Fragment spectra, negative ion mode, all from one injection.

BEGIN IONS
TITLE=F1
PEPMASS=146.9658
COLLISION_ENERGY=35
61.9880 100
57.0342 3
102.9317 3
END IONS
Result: Unassigned. Eluted at 4.3 min.

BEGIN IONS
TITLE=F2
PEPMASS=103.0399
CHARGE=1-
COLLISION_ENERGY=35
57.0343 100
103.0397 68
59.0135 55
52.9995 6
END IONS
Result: Ion formula C4H7O3-; adduct and structure open. Estimated probability 0.99. Eluted at 3.0 min.
Peak formulas, by exact mass: 103.0397 = C4H7O3- (precursor); 59.0135 = C2H3O2-; 57.0343 = C3H5O-

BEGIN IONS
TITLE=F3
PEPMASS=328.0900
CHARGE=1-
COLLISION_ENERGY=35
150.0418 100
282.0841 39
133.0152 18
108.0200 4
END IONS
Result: Ion formula C11H14N5O7-; adduct and structure open. Estimated probability 1.00. Eluted at 4.0 min.
Peak formulas, by exact mass: 282.0841 = C10H12N5O5-; 150.0418 = C5H4N5O-

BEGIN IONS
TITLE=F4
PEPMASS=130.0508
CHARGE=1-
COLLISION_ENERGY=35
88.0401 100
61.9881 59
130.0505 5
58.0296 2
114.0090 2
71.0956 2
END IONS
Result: Ion formula C5H8NO3-; adduct and structure open. Estimated probability 1.00. Eluted at 2.5 min.
Peak formulas, by exact mass: 130.0505 = C5H8NO3- (precursor); 88.0401 = C3H6NO2-

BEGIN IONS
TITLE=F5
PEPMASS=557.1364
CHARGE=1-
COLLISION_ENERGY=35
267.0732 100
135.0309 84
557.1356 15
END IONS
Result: Ion formula C20H22N8NaO10-; adduct and structure open. This ion alone may not settle the call. Estimated probability 0.97. Eluted at 3.9 min.
Peak formulas, by exact mass: 557.1356 = C20H22N8NaO10- (precursor); 135.0309 = C5H3N4O-

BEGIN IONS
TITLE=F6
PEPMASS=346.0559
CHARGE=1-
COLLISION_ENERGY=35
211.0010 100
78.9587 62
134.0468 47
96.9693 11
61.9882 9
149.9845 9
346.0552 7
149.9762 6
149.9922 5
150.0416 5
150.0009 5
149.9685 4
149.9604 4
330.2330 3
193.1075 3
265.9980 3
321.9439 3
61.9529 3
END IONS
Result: Ion formula C10H13N5O7P-; adduct and structure open. Class: Purine nucleotides. Estimated probability 1.00. Eluted at 4.0 min.
Peak formulas, by exact mass: 346.0552 = C10H13N5O7P- (precursor); 211.0010 = C5H8O7P-; 150.0416 = C5H4N5O-; 149.9604 = C2HNO5P-; 134.0468 = C5H4N5-; 96.9693 = H2O4P-; 78.9587 = O3P-

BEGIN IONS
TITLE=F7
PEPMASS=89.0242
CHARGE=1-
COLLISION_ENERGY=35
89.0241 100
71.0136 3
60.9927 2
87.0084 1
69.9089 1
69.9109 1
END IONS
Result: Ion formula C3H5O3-; adduct and structure open. Estimated probability 0.97. Eluted at 2.6 min.
Peak formulas, by exact mass: 89.0241 = C3H5O3- (precursor); 71.0136 = C3H3O2-; 60.9927 = CHO3-

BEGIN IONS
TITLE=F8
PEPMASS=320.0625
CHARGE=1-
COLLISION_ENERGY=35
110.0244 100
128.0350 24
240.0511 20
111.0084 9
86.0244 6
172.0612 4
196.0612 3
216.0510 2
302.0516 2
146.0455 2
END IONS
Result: Ion C11H14NO10-, likely [M-H]- of C11H15NO10; structure open. Estimated probability 1.00. Eluted at 3.5 min.
Peak formulas, by exact mass: 240.0511 = C10H10NO6-; 128.0350 = C5H6NO3-; 111.0084 = C5H3O3-; 110.0244 = C5H4NO2-; 86.0244 = C3H4NO2-
Chance of each structure for C11H15NO10 [M-H]-: O=C(O)CCC(NC(=O)CC(O)(CC(=O)O)C(=O)O)C(=O)O: 0.47; O=C(O)CCC(NC(=O)C(O)(CC(=O)O)CC(=O)O)C(=O)O: 0.30; not listed: 0.23

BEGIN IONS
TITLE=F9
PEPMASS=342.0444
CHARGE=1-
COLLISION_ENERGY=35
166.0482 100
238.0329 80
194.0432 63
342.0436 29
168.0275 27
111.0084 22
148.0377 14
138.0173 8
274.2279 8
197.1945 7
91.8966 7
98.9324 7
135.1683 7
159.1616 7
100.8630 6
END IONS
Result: Ion C11H13NNaO10-, likely [M+Na-2H]- of C11H15NO10; structure open. This ion alone may not settle the call. Estimated probability 0.93. Eluted at 3.4 min.
Peak formulas, by exact mass: 342.0436 = C11H13NNaO10- (precursor); 238.0329 = C8H9NNaO6-; 194.0432 = C7H9NNaO4-; 168.0275 = C5H7NNaO4-; 166.0482 = C6H9NNaO3-; 148.0377 = C6H7NNaO2-; 138.0173 = C4H5NNaO3-; 111.0084 = C5H3O3-

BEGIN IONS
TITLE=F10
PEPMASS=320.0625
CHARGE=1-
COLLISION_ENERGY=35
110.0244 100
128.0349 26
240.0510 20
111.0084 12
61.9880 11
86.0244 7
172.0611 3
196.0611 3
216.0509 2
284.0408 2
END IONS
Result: Ion formula C11H14NO10-; adduct and structure open. Estimated probability 1.00. Eluted at 4.2 min.
Peak formulas, by exact mass: 240.0510 = C10H10NO6-; 128.0349 = C5H6NO3-; 111.0084 = C5H3O3-; 110.0244 = C5H4NO2-; 86.0244 = C3H4NO2-

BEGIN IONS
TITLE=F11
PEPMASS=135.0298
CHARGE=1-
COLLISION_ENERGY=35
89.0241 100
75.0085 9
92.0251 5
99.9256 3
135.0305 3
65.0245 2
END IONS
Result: Ion formula C4H7O5-; adduct and structure open. Possibly formed in the source. Estimated probability 1.00. Eluted at 3.2 min.
Peak formulas, by exact mass: 135.0305 = C4H7O5- (precursor); 89.0241 = C3H5O3-; 75.0085 = C2H3O3-

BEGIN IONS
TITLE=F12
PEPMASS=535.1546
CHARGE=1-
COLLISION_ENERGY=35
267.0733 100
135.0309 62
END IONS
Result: Ion formula C20H23N8O10-; adduct and structure open. Estimated probability 0.99. Eluted at 3.9 min.
Peak formulas, by exact mass: 135.0309 = C5H3N4O-

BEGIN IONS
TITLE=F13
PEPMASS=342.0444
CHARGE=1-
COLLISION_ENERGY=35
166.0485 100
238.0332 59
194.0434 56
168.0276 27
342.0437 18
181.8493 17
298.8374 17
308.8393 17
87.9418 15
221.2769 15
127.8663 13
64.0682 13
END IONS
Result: Ion C11H13NNaO10-, likely [M+Na-2H]- of C11H15NO10; structure open. This ion alone may not settle the call. Estimated probability 0.93. Eluted at 4.2 min.
Peak formulas, by exact mass: 342.0437 = C11H13NNaO10- (precursor); 238.0332 = C8H9NNaO6-; 194.0434 = C7H9NNaO4-; 168.0276 = C5H7NNaO4-; 166.0485 = C6H9NNaO3-

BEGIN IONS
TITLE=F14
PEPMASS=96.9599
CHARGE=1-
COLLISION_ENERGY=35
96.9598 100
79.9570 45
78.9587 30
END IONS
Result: Ion formula HO4S-; adduct and structure open. Possibly formed in the source. Estimated probability 0.90. Eluted at 2.8 min.

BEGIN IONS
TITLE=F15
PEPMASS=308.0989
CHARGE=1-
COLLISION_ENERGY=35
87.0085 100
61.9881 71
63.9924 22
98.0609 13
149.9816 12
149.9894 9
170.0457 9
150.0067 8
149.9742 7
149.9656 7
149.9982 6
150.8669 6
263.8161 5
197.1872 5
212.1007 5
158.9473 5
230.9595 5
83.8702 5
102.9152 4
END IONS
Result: Ion formula C11H18NO9-; adduct and structure open. Estimated probability 1.00. Eluted at 2.6 min.
Peak formulas, by exact mass: 170.0457 = C7H8NO4-; 98.0609 = C5H8NO-; 87.0085 = C3H3O3-

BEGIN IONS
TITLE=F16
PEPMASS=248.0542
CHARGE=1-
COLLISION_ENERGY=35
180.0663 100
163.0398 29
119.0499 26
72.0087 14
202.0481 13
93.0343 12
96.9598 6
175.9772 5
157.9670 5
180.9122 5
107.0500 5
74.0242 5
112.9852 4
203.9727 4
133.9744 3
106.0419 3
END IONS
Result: Ion formula C10H11NNaO5-; adduct and structure open. This ion alone may not settle the call. Estimated probability 0.98. Eluted at 2.4 min.
Peak formulas, by exact mass: 202.0481 = C9H9NNaO3-; 180.0663 = C9H10NO3-; 163.0398 = C9H7O3-; 119.0499 = C8H7O-; 107.0500 = C7H7O-; 93.0343 = C6H5O-; 74.0242 = C2H4NO2-; 72.0087 = C2H2NO2-

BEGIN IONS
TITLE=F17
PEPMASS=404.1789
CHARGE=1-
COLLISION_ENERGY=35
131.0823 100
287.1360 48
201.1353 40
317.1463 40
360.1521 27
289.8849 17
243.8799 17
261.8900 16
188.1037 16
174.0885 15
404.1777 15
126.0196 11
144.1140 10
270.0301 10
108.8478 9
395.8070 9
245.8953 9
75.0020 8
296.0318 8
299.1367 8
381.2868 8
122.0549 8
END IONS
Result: Ion C15H26N5O8-, likely [M-H]- of C15H27N5O8; structure open. Estimated probability 0.97. Eluted at 3.3 min.
Peak formulas, by exact mass: 404.1777 = C15H26N5O8- (precursor); 360.1521 = C13H22N5O7-; 317.1463 = C12H21N4O6-; 287.1360 = C11H19N4O5-; 201.1353 = C8H17N4O2-; 188.1037 = C7H14N3O3-; 174.0885 = C6H12N3O3-; 144.1140 = C6H14N3O-; 131.0823 = C5H11N2O2-; 126.0196 = C5H4NO3-
Chance of each structure for C15H27N5O8 [M-H]-: CC(=O)NC(CO)C(=O)NC(C(=O)NC(CCCNC(N)=O)C(=O)O)C(C)O (in silico): 0.16; CC(O)C(NC=O)C(=O)NC(C(=O)NC(CCCNC(N)=O)C(=O)O)C(C)O (in silico): 0.03; CC(=O)NC(C(=O)NC(CO)C(=O)NC(CCCNC(N)=O)C(=O)O)C(C)O (in silico): 0.03; not listed: 0.78

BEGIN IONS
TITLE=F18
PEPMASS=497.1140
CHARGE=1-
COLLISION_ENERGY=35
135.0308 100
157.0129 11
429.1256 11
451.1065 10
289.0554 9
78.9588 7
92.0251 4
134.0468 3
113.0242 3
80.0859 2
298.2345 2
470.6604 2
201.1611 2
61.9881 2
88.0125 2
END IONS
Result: Ion formula C17H22N4NaO12-; adduct and structure open. Class: Purine nucleosides. This ion alone may not settle the call. Estimated probability 0.94. Eluted at 4.2 min.
Peak formulas, by exact mass: 451.1065 = C16H20N4NaO10-; 429.1256 = C16H21N4O10-; 135.0308 = C5H3N4O-; 92.0251 = C4H2N3-

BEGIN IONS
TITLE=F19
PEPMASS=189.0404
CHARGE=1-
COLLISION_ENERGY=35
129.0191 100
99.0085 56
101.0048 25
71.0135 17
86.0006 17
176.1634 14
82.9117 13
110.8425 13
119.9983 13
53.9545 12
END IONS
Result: Ion formula C7H9O6-; adduct and structure open. Estimated probability 0.98. Eluted at 2.5 min.
Peak formulas, by exact mass: 129.0191 = C5H5O4-; 99.0085 = C4H3O3-; 71.0135 = C3H3O2-

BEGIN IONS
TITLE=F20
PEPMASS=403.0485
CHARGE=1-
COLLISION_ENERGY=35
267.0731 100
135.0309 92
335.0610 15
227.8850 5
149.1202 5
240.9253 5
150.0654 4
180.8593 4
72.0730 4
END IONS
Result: No annotation. Eluted at 3.7 min.

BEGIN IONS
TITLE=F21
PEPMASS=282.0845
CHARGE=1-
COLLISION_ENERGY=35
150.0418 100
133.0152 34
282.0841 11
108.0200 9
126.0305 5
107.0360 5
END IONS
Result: Neutral formula C10H13N5O5 ([M-H]-); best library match Guanosine, SMILES N=c1nc(O)c2ncn(C3OC(CO)C(O)C3O)c2[nH]1. Eluted at 3.9 min.
Peak formulas, by exact mass: 282.0841 = C10H12N5O5- (precursor); 150.0418 = C5H4N5O- from *n1cnc2c(O)nc(=N)[nH]c21; 126.0305 = C4H4N3O2-; 108.0200 = C4H2N3O-; 107.0360 = C4H3N4-

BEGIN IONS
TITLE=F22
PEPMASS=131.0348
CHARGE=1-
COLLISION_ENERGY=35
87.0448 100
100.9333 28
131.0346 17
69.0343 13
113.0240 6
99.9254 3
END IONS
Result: Ion formula C5H7O4-; adduct and structure open. Estimated probability 1.00. Eluted at 4.0 min.
Peak formulas, by exact mass: 131.0346 = C5H7O4- (precursor); 113.0240 = C5H5O3-; 87.0448 = C4H7O2-; 69.0343 = C4H5O-

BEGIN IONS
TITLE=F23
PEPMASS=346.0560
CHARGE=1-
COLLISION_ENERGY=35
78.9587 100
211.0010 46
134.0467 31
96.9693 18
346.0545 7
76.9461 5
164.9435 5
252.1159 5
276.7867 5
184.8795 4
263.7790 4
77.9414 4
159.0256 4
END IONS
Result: Ion formula C10H13N5O7P-; adduct and structure open. Estimated probability 1.00. Eluted at 3.2 min.
Peak formulas, by exact mass: 346.0545 = C10H13N5O7P- (precursor); 211.0010 = C5H8O7P-; 134.0467 = C5H4N5-; 96.9693 = H2O4P-; 78.9587 = O3P-

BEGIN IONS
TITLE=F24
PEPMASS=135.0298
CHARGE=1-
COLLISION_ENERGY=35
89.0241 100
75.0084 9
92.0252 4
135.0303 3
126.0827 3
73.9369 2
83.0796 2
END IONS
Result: Ion formula C4H7O5-; adduct and structure open. Estimated probability 1.00. Eluted at 2.8 min.
Peak formulas, by exact mass: 135.0303 = C4H7O5- (precursor); 89.0241 = C3H5O3-; 75.0084 = C2H3O3-

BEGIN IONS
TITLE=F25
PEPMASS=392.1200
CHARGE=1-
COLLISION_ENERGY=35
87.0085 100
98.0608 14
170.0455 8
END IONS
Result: Ion C15H22NO11-, likely [M-H]- of C15H23NO11; structure open. Estimated probability 0.92. Eluted at 4.3 min.
Peak formulas, by exact mass: 170.0455 = C7H8NO4-; 98.0608 = C5H8NO-; 87.0085 = C3H3O3-
Chance of each structure for C15H23NO11 [M-H]-: CC(=O)NC1C(O)CC(O)(C(=O)O)OC1C(O)C(COC(C)=O)OC(C)=O: 0.18; CC(=O)NC1C(O)CC(O)(C(=O)O)OC1C(OC(C)=O)C(O)COC(C)=O: 0.12; CC(=O)NC(C(O)CC(=O)C(=O)O)C(O)C(OC(C)=O)C(O)COC(C)=O: 0.03; not listed: 0.67

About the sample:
Sample origin: Homo sapiens
Mass spectrometer: Thermo Fusion Tribrid Orbitrap
Run details: treatment: before FMT-AID; clinical group: ulcerative colitis; material: colon biopsy; chromatography: Reversed phase; ACQUITY UPLC CSH C18 (100 x 1 mm, 1.7 um); sample source: Biopsy; factor: Pre-FMT
Title: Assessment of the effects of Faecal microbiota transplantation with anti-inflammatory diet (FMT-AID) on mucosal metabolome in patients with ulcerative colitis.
